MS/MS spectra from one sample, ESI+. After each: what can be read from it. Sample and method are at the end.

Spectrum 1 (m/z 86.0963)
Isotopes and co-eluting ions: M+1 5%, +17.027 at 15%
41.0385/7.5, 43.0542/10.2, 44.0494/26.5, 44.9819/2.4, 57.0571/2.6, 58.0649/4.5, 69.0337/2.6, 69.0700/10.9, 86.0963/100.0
The ion is C5H12N+. Possibly formed in the source. Confidence 1.00. Retention 985 s. CE 50.
Assigned peaks: 41.0385 = C3H5+ (C2H7N lost); 43.0542 = C3H7+ (C2H5N lost); 44.0494 = C2H6N+ (C3H6 lost); 58.0649 = C3H8N+ (C2H4 lost); 69.0700 = C5H9+ (NH3 lost); 86.0963 = C5H12N+ (precursor)

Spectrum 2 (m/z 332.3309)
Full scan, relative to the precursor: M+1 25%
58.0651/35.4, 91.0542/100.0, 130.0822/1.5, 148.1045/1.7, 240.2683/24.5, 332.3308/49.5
The ion is C23H42N+. Likely class: Benzene and substituted derivatives. Confidence 1.00. Retention 985 s. CE 50.
Assigned peaks: 58.0651 = C3H8N+; 91.0542 = C7H7+; 240.2683 = C16H34N+ (C7H8 lost); 332.3308 = C23H42N+ (precursor)

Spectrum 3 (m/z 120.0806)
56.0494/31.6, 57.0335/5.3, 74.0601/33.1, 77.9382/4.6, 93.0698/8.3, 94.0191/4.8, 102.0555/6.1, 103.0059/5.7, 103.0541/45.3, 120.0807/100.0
The ion is C8H10N+. Possibly formed in the source. Confidence 1.00. Retention 983 s. CE 50.
Assigned peaks: 56.0494 = C3H6N+ (C5H4 lost); 93.0698 = C7H9+ (HCN lost); 103.0541 = C8H7+ (NH3 lost); 120.0807 = C8H10N+ (precursor)

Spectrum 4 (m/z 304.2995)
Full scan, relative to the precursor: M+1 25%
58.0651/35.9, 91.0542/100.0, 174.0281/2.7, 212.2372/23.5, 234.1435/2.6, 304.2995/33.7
The ion is C21H38N+. Likely class: Benzene and substituted derivatives. Confidence 1.00. Retention 978 s. CE 50.
Assigned peaks: 58.0651 = C3H8N+; 91.0542 = C7H7+; 212.2372 = C14H30N+ (C7H8 lost); 304.2995 = C21H38N+ (precursor)

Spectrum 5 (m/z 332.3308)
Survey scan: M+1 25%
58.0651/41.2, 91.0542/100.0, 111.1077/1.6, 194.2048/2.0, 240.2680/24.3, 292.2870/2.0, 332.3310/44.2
The ion is C23H42N+. Likely class: Benzene and substituted derivatives. Confidence 1.00. Retention 981 s. CE 50.
Assigned peaks: 58.0651 = C3H8N+; 91.0542 = C7H7+; 240.2680 = C16H34N+ (C7H8 lost); 332.3310 = C23H42N+ (precursor)

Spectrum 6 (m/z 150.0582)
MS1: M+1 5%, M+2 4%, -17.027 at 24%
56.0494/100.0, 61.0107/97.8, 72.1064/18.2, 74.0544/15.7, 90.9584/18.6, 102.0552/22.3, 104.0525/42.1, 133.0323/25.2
[M+H]+ of Methionine (C5H11NO2S); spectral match. CSCCC(N)C(=O)O. Class: Organic acids and derivatives > Carboxylic acids and derivatives. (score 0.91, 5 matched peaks). Retention 984 s. CE 50.
Assigned peaks: 56.0494 = C3H6N+ (C2H6O2S lost); 61.0107 = C2H5S+ (C3H7NO2 lost); 102.0552 = C4H8NO2+ (CH4S lost); 104.0525 = C4H10NS+ (CH2O2 lost); 133.0323 = C5H9O2S+ (NH3 lost)

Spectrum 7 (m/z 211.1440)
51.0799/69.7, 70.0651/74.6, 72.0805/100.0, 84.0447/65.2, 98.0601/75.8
The ion is C11H19N2O2+. Confidence 0.91. Retention 978 s. CE 50.
Assigned peaks: 70.0651 = C4H8N+; 72.0805 = C4H10N+; 84.0447 = C4H6NO+; 98.0601 = C5H8NO+

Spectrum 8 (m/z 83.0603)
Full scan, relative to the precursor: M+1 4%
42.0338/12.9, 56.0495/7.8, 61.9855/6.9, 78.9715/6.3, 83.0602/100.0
The ion is C4H7N2+. Confidence 1.00. Retention 982 s. CE 50.
Assigned peaks: 42.0338 = C2H4N+ (C2H3N lost); 56.0495 = C3H6N+ (HCN lost); 83.0602 = C4H7N2+ (precursor)

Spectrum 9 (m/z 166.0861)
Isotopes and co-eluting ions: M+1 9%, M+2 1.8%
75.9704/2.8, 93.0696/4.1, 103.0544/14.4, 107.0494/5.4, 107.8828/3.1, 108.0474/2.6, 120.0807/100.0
Phenylalanine, NC(Cc1ccccc1)C(=O)O; C9H11NO2, [M+H]+. No standard was run. Likely class: Carboxylic acids and derivatives. Confidence 0.94. Retention 984 s. CE 50.
Assigned peaks: 93.0696 = C7H9+ (*Cc1ccccc1); 103.0544 = C8H7+ (CH5NO2 lost); 107.0494 = C7H7O+ (C2H5NO lost); 120.0807 = C8H10N+ phenylalanine immonium
Possible structures for C9H11NO2 [M+H]+ (probability): Phenylalanine, NC(Cc1ccccc1)C(=O)O: 94%; something else: 6%

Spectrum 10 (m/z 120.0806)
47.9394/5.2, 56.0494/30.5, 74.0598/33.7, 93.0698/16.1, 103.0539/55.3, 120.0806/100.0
The ion is C8H10N+. Possibly formed in the source. Confidence 1.00. Retention 978 s. CE 50.
Assigned peaks: 56.0494 = C3H6N+ (C5H4 lost); 93.0698 = C7H9+ (HCN lost); 103.0539 = C8H7+ (NH3 lost); 120.0806 = C8H10N+ (precursor)

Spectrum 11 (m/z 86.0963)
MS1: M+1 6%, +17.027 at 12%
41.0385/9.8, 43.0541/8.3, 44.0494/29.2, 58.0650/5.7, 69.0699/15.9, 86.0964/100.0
The ion is C5H12N+. Confidence 1.00. Retention 981 s. CE 50.
Assigned peaks: 41.0385 = C3H5+ (C2H7N lost); 43.0541 = C3H7+ (C2H5N lost); 44.0494 = C2H6N+ (C3H6 lost); 58.0650 = C3H8N+ (C2H4 lost); 69.0699 = C5H9+ (NH3 lost); 86.0964 = C5H12N+ (precursor)

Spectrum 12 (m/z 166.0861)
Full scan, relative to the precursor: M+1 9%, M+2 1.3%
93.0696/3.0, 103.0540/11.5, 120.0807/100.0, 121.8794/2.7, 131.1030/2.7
Phenylalanine, NC(Cc1ccccc1)C(=O)O; C9H11NO2, [M+H]+. No standard was run. Likely class: Carboxylic acids and derivatives. Confidence 0.94. Retention 979 s. CE 50.
Assigned peaks: 103.0540 = C8H7+ (CH5NO2 lost); 120.0807 = C8H10N+ phenylalanine immonium
Possible structures for C9H11NO2 [M+H]+ (probability): Phenylalanine, NC(Cc1ccccc1)C(=O)O: 94%; something else: 6%

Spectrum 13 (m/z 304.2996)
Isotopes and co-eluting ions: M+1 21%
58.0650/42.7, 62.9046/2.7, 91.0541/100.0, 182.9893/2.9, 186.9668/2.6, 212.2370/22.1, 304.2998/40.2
The ion is C21H38N+. Likely class: Benzene and substituted derivatives. Confidence 1.00. Retention 983 s. CE 50.
Assigned peaks: 58.0650 = C3H8N+; 91.0541 = C7H7+; 212.2370 = C14H30N+ (C7H8 lost); 304.2998 = C21H38N+ (precursor)

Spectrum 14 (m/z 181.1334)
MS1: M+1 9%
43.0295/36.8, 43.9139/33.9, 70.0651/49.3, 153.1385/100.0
The ion is C10H17N2O+. Confidence 0.97. Retention 978 s. CE 50.
Assigned peaks: 70.0651 = C4H8N+; 153.1385 = C9H17N2+ (CO lost)
Possible structures for C10H16N2O [M+H]+ (probability): Smipine, O=CN1CCCCC1C1=NCCC1: 12%; C=C(C)N(C)C1CCC=CNC1=O (in silico): 7%; 2-(3,4-dihydro-2H-pyrrol-4-yl)piperidine-1-carbaldehyde, O=CN1CCCCC1C1C=NCC1: 5%; something else: 76%

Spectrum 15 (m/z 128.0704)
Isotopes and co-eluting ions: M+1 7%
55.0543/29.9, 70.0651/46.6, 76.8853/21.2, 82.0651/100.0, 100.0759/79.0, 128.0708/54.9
Likely formula C6H9NO2 ([M+H]+, ion C6H10NO2+). Confidence 0.80. Retention 981 s. CE 50.
Assigned peaks: 55.0543 = C4H7+ (C2H3NO2 lost); 70.0651 = C4H8N+ (C2H2O2 lost); 82.0651 = C5H8N+ (CH2O2 lost); 100.0759 = C5H10NO+ (CO lost); 128.0708 = C6H10NO2+ (precursor)

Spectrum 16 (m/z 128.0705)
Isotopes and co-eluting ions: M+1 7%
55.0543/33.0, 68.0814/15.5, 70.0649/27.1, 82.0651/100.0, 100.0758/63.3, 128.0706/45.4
Likely formula C6H9NO2 ([M+H]+, ion C6H10NO2+). Confidence 0.84. Retention 986 s. CE 50.
Assigned peaks: 55.0543 = C4H7+ (C2H3NO2 lost); 70.0649 = C4H8N+ (C2H2O2 lost); 82.0651 = C5H8N+ (CH2O2 lost); 100.0758 = C5H10NO+ (CO lost); 128.0706 = C6H10NO2+ (precursor)

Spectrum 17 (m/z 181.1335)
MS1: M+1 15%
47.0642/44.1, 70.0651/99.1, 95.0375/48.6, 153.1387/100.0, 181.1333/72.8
The ion is C10H17N2O+. Confidence 0.90. Retention 983 s. CE 50.
Assigned peaks: 70.0651 = C4H8N+; 95.0375 = C5H5NO+•; 153.1387 = C9H17N2+ (CO lost); 181.1333 = C10H17N2O+ (precursor)
Possible structures for C10H16N2O [M+H]+ (probability): Smipine, O=CN1CCCCC1C1=NCCC1: 28%; 2-(3,4-dihydro-2H-pyrrol-4-yl)piperidine-1-carbaldehyde, O=CN1CCCCC1C1C=NCC1: 9%; something else: 63%

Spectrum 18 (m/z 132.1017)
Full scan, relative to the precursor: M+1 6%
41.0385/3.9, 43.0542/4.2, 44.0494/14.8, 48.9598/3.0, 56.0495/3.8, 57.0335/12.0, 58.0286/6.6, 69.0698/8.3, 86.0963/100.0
Tentative: Leucine (C6H13NO2, [M+H]+), CC(C)CC(N)C(=O)O, or a close isomer. Alternative with the same formula: Norleucine (CCCCC(N)C(=O)O). Belongs to Carboxylic acids and derivatives. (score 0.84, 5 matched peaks). Retention 983 s. CE 50.
Assigned peaks: 41.0385 = C3H5+ (C3H9NO2 lost); 43.0542 = C3H7+ (C3H7NO2 lost); 44.0494 = C2H6N+ (C4H8O2 lost); 69.0698 = C5H9+ (CH5NO2 lost); 86.0963 = C5H12N+ (CH2O2 lost)

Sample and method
MS platform: Thermo Orbitrap Exploris 240
Run type: blank
This injection: material: Bacterial cells
Dataset: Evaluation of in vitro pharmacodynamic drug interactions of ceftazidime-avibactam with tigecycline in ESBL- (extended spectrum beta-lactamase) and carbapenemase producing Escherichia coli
